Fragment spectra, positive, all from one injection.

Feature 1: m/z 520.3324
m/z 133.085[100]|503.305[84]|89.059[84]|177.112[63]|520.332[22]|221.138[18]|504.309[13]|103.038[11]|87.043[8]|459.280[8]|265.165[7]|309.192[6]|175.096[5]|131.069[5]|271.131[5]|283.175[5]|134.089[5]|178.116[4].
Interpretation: Tentative: undecaethylene glycol (C22H46O12, [M+NH4]+), C(COCCOCCOCCOCCOCCOCCOCCO)OCCOCCOCCO, or a close isomer. Retention time: 2.6 min.
Fragment ions: 87.043 C4H7O2+; 89.059 C4H9O2+; 133.085 C6H13O3+; 175.096 C8H15O4+; 177.112 C8H17O4+; 221.138 C10H21O5+; 271.131 C17H19O3+; 503.305 C22H47O12+; 520.332 C22H50NO12+ precursor

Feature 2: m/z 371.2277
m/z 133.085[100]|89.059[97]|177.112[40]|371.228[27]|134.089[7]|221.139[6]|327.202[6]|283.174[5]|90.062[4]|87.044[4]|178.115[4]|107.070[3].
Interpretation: Composition C16H35O9+; not identified further. Likely class: Organooxygen compounds. Confidence 0.99. Retention time: 2.5 min.
Fragment ions: 89.059 C4H9O2+; 133.085 C6H13O3+; 177.112 C8H17O4+; 283.174 C12H27O7+; 371.228 C16H35O9+ precursor

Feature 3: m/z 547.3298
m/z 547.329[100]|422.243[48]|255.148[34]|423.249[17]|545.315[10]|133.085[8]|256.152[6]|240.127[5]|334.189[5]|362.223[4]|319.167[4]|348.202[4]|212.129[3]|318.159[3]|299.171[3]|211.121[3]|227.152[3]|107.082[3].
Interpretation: Unassigned. Retention time: 3.6 min.

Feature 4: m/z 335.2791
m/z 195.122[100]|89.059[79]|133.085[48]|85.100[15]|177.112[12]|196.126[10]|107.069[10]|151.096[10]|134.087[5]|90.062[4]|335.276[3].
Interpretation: Composition C18H39O5+; not identified further. Likely class: Organooxygen compounds. Confidence 1.00. Retention time: 4.7 min.
Fragment ions: 85.100 C6H13+; 151.096 C6H15O4+; 195.122 C8H19O5+; 335.276 C18H39O5+ precursor

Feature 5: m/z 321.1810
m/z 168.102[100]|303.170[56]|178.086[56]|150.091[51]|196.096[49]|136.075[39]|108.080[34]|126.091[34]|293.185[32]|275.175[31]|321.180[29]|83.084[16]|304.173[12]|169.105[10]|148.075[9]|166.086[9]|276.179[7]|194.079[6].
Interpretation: Ion C17H25N2O4+, likely [M+H]+ of C17H24N2O4; structure open. Confidence 0.91. Retention time: 2.9 min.
Fragment ions: 83.084 C6H11+; 108.080 C7H10N+; 126.091 C7H12NO+; 136.075 C8H10NO+; 148.075 C9H10NO+; 150.091 C9H12NO+; 166.086 C9H12NO2+; 168.102 C9H14NO2+; 178.086 C10H12NO2+; 194.079 C10H12NO3+; 196.096 C10H14NO3+; 275.175 C16H23N2O2+; 293.185 C16H25N2O3+; 303.170 C17H23N2O3+; 321.180 C17H25N2O4+ precursor

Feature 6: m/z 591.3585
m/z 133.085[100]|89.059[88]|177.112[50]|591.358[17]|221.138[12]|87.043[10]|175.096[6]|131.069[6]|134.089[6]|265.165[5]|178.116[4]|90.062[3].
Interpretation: C26H54O14, seen as [M+H]+. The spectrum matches HO-PEG13-OH, OCCOCCOCCOCCOCCOCCOCCOCCOCCOCCOCCOCCOCCO (MSI level 2). Isomers are not excluded. Retention time: 2.7 min.
Fragment ions: 87.043 C4H7O2+; 89.059 C4H9O2+; 131.069 C6H11O3+; 133.085 C6H13O3+; 175.096 C8H15O4+; 177.112 C8H17O4+; 221.138 C10H21O5+; 265.165 C12H25O6+; 591.358 C26H55O14+ precursor

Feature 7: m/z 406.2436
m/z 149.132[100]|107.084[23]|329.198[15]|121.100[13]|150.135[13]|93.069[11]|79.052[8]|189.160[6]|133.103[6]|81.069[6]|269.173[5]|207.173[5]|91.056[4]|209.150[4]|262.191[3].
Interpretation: Ion C19H36NO8+, likely [M+NH4]+ of C19H32O8; structure open. Likely class: Carboxylic acids and derivatives. Another ion of the same compound would help confirm this. Confidence 0.92. Retention time: 4.1 min.
Fragment ions: 81.069 C6H9+; 93.069 C7H9+; 121.100 C9H13+; 149.132 C11H17+; 207.173 C14H23O+; 269.173 C15H25O4+

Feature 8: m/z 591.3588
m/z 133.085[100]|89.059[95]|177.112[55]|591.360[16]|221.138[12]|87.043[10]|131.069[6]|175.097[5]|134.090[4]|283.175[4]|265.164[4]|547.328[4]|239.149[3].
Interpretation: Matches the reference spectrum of HO-PEG13-OH. Formula C26H54O14, ion [M+H]+, structure OCCOCCOCCOCCOCCOCCOCCOCCOCCOCCOCCOCCOCCO. Retention time: 2.6 min.
Fragment ions: 87.043 C4H7O2+; 89.059 C4H9O2+; 131.069 C6H11O3+; 133.085 C6H13O3+; 177.112 C8H17O4+; 221.138 C10H21O5+; 265.164 C12H25O6+; 591.360 C26H55O14+ precursor

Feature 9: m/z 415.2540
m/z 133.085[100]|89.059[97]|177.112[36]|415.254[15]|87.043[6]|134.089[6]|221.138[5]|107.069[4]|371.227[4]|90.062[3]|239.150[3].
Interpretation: Level 2: Nonaethylene glycol | C18H38O10 | [M+H]+ | OCCOCCOCCOCCOCCOCCOCCOCCOCCO No standard was run, so an isomer is possible. Class: Organooxygen compounds. Retention time: 2.5 min.
Fragment ions: 87.043 C4H7O2+; 89.059 C4H9O2+; 107.069 C4H11O3+; 133.085 C6H13O3+; 177.112 C8H17O4+; 221.138 C10H21O5+; 371.227 C16H35O9+; 415.254 C18H39O10+ precursor

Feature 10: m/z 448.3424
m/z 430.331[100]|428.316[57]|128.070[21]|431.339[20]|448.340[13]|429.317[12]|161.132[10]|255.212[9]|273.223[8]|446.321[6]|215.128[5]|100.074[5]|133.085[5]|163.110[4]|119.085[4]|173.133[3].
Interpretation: Composition C27H46NO4+; not identified further. Likely class: Steroids and steroid derivatives. Confidence 1.00. Retention time: 3.1 min.
Fragment ions: 128.070 C6H10NO2+; 161.132 C12H17+; 430.331 C27H44NO3+; 431.339 C27H45NO3+•; 448.340 C27H46NO4+ precursor

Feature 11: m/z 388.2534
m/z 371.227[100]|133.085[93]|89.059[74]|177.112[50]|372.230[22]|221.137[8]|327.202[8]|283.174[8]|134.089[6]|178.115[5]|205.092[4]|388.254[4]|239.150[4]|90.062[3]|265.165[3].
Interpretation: [M+NH4]+ of C16H34O9: Octaethylene glycol, OCCOCCOCCOCCOCCOCCOCCOCCO. Likely class: Organooxygen compounds. Confidence 0.90. Retention time: 2.5 min.
Fragment ions: 89.059 C4H9O2+; 133.085 C6H13O3+; 177.112 C8H17O4+; 283.174 C12H27O7+; 371.227 C16H35O9+; 388.254 C16H38NO9+ precursor
Possible structures for C16H34O9 [M+NH4]+ (probability): Octaethylene glycol, OCCOCCOCCOCCOCCOCCOCCOCCO: 0.90; none of these: 0.10

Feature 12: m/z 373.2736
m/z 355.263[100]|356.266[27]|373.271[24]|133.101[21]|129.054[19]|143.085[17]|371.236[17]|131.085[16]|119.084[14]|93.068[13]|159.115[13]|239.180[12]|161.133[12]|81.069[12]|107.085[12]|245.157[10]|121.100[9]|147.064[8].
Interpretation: Composition C24H37O3+; not identified further. Confidence 1.00. Retention time: 3.6 min.
Fragment ions: 81.069 C6H9+; 107.085 C8H11+; 121.100 C9H13+; 129.054 C6H9O3+; 131.085 C10H11+; 133.101 C10H13+; 143.085 C11H11+; 159.115 C12H15+; 355.263 C24H35O2+; 373.271 C24H37O3+ precursor

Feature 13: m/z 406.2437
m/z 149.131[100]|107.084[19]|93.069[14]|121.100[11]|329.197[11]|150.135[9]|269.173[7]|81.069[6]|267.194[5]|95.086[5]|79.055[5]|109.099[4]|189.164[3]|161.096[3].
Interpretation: Ion C19H36NO8+, likely [M+NH4]+ of C19H32O8; structure open. Likely class: Carboxylic acids and derivatives. Confidence 0.95. Retention time: 4.0 min.
Fragment ions: 81.069 C6H9+; 93.069 C7H9+; 95.086 C7H11+; 107.084 C8H11+; 121.100 C9H13+; 149.131 C11H17+; 267.194 C16H27O3+; 269.173 C15H25O4+

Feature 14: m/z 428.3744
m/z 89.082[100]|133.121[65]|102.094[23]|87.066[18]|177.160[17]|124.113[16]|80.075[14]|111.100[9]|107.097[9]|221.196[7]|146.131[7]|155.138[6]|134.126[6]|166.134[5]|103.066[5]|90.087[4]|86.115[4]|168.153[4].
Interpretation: Unknown. Retention time: 2.8 min.

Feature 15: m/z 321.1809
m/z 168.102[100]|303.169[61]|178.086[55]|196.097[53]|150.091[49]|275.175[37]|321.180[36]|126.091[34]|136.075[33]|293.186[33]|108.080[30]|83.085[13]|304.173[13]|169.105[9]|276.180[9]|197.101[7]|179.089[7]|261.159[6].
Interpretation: Ion C17H25N2O4+, likely [M+H]+ of C17H24N2O4; structure open. Confidence 0.91. Retention time: 2.9 min.
Fragment ions: 83.085 C6H11+; 108.080 C7H10N+; 126.091 C7H12NO+; 136.075 C8H10NO+; 150.091 C9H12NO+; 168.102 C9H14NO2+; 178.086 C10H12NO2+; 196.097 C10H14NO3+; 261.159 C15H21N2O2+; 275.175 C16H23N2O2+; 293.186 C16H25N2O3+; 303.169 C17H23N2O3+; 321.180 C17H25N2O4+ precursor

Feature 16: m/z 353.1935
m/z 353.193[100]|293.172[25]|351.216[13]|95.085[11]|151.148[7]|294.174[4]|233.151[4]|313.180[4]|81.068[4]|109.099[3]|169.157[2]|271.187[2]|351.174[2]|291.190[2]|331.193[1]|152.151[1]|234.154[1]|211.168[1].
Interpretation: Ion C17H30NaO6+, likely [M+Na]+ of C17H30O6; structure open. Confidence 0.97. Retention time: 4.4 min.
Fragment ions: 95.085 C7H11+; 151.148 C11H19+; 169.157 C11H21O+; 211.168 C13H23O2+; 233.151 C13H22NaO2+; 271.187 C13H28NaO4+; 291.190 C16H28NaO3+; 353.193 C17H30NaO6+ precursor
Possible structures for C17H30O6 [M+Na]+ (probability): (3,7-diacetyloxy-2,8-dimethylnonan-5-yl) acetate, CC(=O)OC(CC(OC(C)=O)C(C)C)CC(OC(C)=O)C(C)C: 0.11; 2,2-bis(acetyloxymethyl)nonyl acetate, CCCCCCCC(COC(C)=O)(COC(C)=O)COC(C)=O: 0.11; none of these: 0.78

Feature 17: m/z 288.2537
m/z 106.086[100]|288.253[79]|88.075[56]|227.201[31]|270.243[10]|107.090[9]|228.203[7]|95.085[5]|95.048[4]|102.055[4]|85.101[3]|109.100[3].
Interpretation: [M+H]+ of C16H33NO3. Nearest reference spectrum Lauryl diethanolamide, CCCCCCCCCCCC(=O)N(CCO)CCO; the fit is partial, so an isomer is as likely. Chain, branch and double-bond positions are not determined. Retention time: 4.1 min.
Fragment ions: 85.101 C6H13+; 88.075 C4H10NO+; 95.085 C7H11+; 106.086 C4H12NO2+; 109.100 C8H13+; 227.201 C14H27O2+; 288.253 C16H34NO3+ precursor

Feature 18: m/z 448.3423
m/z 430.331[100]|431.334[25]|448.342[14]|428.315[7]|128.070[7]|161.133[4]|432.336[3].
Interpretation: Composition C27H46NO4+; not identified further. Likely class: Steroids and steroid derivatives. Confidence 1.00. Retention time: 3.0 min.
Fragment ions: 128.070 C6H10NO2+; 161.133 C12H17+; 430.331 C27H44NO3+; 448.342 C27H46NO4+ precursor

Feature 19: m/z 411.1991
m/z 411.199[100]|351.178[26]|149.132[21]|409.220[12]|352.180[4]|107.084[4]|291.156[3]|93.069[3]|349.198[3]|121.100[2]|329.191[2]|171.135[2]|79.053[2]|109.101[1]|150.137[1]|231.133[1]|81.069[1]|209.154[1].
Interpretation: Ion C19H32NaO8+, likely [M+Na]+ of C19H32O8; structure open. Likely class: Carboxylic acids and derivatives. Confidence 0.99. Retention time: 4.1 min.
Fragment ions: 79.053 C6H7+; 93.069 C7H9+; 109.101 C8H13+; 121.100 C9H13+; 149.132 C11H17+; 291.156 C15H24NaO4+; 329.191 C15H30NaO6+; 349.198 C18H30NaO5+; 351.178 C19H27O6+; 411.199 C19H32NaO8+ precursor

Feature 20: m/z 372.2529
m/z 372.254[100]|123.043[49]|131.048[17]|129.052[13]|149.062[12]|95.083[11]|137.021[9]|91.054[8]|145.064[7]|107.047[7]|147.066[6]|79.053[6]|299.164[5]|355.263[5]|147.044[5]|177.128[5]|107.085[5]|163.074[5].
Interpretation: Composition C23H34NO3+; not identified further. Confidence 0.96. Retention time: 4.6 min.
Fragment ions: 79.053 C6H7+; 91.054 C7H7+; 107.085 C8H11+; 123.043 C7H7O2+; 131.048 C9H7O+; 145.064 C10H9O+; 147.044 C9H7O2+; 163.074 C10H11O2+; 177.128 C12H17O+; 299.164 C19H23O3+; 372.254 C23H34NO3+ precursor

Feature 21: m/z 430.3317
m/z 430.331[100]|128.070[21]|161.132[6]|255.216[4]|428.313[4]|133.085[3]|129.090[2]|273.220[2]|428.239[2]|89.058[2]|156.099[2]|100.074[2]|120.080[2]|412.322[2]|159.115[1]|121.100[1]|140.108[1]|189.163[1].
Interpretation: Composition C27H44NO3+; not identified further. Confidence 0.96. Retention time: 3.0 min.
Fragment ions: 120.080 C8H10N+; 121.100 C9H13+; 128.070 C6H10NO2+; 129.090 C7H13O2+; 159.115 C12H15+; 161.132 C12H17+; 189.163 C14H21+; 273.220 C19H29O+; 430.331 C27H44NO3+ precursor

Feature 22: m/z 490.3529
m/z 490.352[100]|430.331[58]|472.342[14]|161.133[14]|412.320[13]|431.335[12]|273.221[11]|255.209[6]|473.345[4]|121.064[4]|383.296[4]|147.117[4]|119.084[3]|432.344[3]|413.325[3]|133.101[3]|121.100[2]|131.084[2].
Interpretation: Ion C29H48NO5+, likely [M+H]+ of C29H47NO5; structure open. Likely class: Steroids and steroid derivatives. Confidence 0.92. Retention time: 3.3 min.
Fragment ions: 119.084 C9H11+; 121.064 C8H9O+; 121.100 C9H13+; 133.101 C10H13+; 255.209 C19H27+; 273.221 C19H29O+; 412.320 C27H42NO2+; 430.331 C27H44NO3+; 432.344 C27H46NO3+; 472.342 C29H46NO4+; 490.352 C29H48NO5+ precursor
Possible structures for C29H47NO5 [M+H]+ (probability): CC(=O)OC1CC(CO)CNC12OC1CC3C4CCC5CC(O)CCC5(C)C4CCC3(C)C1C2C (in silico): 0.15; CC(=O)OC1CCC2(C)C(CCC3C2CCC2(C)C3CC3OC4(NCC(CO)CC4O)C(C)C32)C1 (in silico): 0.03; none of these: 0.82

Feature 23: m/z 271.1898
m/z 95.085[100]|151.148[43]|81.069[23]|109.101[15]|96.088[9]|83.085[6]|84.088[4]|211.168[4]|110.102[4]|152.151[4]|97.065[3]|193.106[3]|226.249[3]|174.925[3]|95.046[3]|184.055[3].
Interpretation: Ion C15H27O4+, likely [M+H]+ of C15H26O4; structure open. Confidence 0.91. Retention time: 4.4 min.
Fragment ions: 81.069 C6H9+; 83.085 C6H11+; 95.085 C7H11+; 109.101 C8H13+; 151.148 C11H19+; 211.168 C13H23O2+
Possible structures for C15H26O4 [M+H]+ (probability): [(Z)-2-acetyloxyundec-5-enyl] acetate, CCCCCC=CCCC(COC(C)=O)OC(C)=O: 0.08; CC(=O)OCCC1C(C)(C)CCCC1(C)OC(C)=O: 0.04; CCCCCC=CCC(CCOC(C)=O)OC(C)=O (in silico): 0.03; none of these: 0.85

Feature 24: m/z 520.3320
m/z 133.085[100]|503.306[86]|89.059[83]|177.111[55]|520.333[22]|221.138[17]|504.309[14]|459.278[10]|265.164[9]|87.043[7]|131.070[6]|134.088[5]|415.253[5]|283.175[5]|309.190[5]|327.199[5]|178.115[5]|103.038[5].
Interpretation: [M+NH4]+ of C22H46O12. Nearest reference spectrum undecaethylene glycol, OCCOCCOCCOCCOCCOCCOCCOCCOCCOCCOCCO; the fit is partial, so an isomer is as likely. Class: Organic oxygen compounds / Organooxygen compounds. Retention time: 2.6 min.
Fragment ions: 87.043 C4H7O2+; 89.059 C4H9O2+; 131.070 C6H11O3+; 133.085 C6H13O3+; 177.111 C8H17O4+; 221.138 C10H21O5+; 503.306 C22H47O12+; 520.333 C22H50NO12+ precursor

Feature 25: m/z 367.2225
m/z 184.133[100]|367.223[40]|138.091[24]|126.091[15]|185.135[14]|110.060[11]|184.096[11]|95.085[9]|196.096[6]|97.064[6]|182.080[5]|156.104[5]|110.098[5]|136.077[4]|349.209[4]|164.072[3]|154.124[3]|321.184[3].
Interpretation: Best formula C19H30N2O5 as [M+H]+; not identified further. Retention time: 2.9 min.
Fragment ions: 95.085 C7H11+; 97.064 C6H9O+; 110.060 C6H8NO+; 126.091 C7H12NO+; 138.091 C8H12NO+; 182.080 C9H12NO3+; 184.096 C9H14NO3+; 184.133 C10H18NO2+; 196.096 C10H14NO3+; 367.223 C19H31N2O5+ precursor

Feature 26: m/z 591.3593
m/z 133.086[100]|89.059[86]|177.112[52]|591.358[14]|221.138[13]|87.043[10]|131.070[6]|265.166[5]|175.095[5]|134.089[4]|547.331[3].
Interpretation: HO-PEG13-OH, C26H54O14, [M+H]+, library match (level 2). SMILES O(CCOCCO)CCOCCOCCOCCOCCOCCOCCOCCOCCOCCOCCO. Retention time: 2.6 min.
Fragment ions: 87.043 C4H7O2+; 89.059 C4H9O2+; 131.070 C6H11O3+; 133.086 C6H13O3+; 175.095 C8H15O4+; 177.112 C8H17O4+; 221.138 C10H21O5+; 591.358 C26H55O14+ precursor

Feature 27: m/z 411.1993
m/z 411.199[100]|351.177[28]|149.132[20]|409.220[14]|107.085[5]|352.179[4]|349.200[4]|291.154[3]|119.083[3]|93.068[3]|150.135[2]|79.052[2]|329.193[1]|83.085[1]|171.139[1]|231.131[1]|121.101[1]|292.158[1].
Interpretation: Ion C19H32NaO8+, likely [M+Na]+ of C19H32O8; structure open. Likely class: Carboxylic acids and derivatives. Confidence 0.98. Retention time: 4.0 min.
Fragment ions: 107.085 C8H11+; 149.132 C11H17+; 351.177 C17H28NaO6+; 411.199 C19H32NaO8+ precursor

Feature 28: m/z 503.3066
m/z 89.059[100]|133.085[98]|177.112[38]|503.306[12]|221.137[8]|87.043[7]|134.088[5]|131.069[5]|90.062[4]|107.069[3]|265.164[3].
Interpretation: C22H46O12, seen as [M+H]+. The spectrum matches undecaethylene glycol, C(O)COCCOCCOCCOCCOCCOCCOCCOCCOCCOCCO (MSI level 2). (Organic oxygen compounds / Organooxygen compounds). Retention time: 2.4 min.
Fragment ions: 87.043 C4H7O2+; 89.059 C4H9O2+; 107.069 C4H11O3+; 131.069 C6H11O3+; 133.085 C6H13O3+; 177.112 C8H17O4+; 221.137 C10H21O5+; 265.164 C12H25O6+; 503.306 C22H47O12+ precursor

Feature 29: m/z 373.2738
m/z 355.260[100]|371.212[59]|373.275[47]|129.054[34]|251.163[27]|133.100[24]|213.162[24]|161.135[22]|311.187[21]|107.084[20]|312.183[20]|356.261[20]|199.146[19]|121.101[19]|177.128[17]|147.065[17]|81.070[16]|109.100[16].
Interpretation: Composition C24H37O3+; not identified further. Likely class: Steroids and steroid derivatives. Confidence 0.99. Retention time: 3.6 min.
Fragment ions: 81.070 C6H9+; 107.084 C8H11+; 109.100 C8H13+; 121.101 C9H13+; 129.054 C6H9O3+; 133.100 C10H13+; 213.162 C16H21+; 251.163 C15H23O3+; 355.260 C24H35O2+; 373.275 C24H37O3+ precursor

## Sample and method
Organism or sample type: Homo sapiens
MS platform: maXis
Extract: 90% ethanol
Material: feces (swab extract)
Data set: AMG 500 09202016
Repository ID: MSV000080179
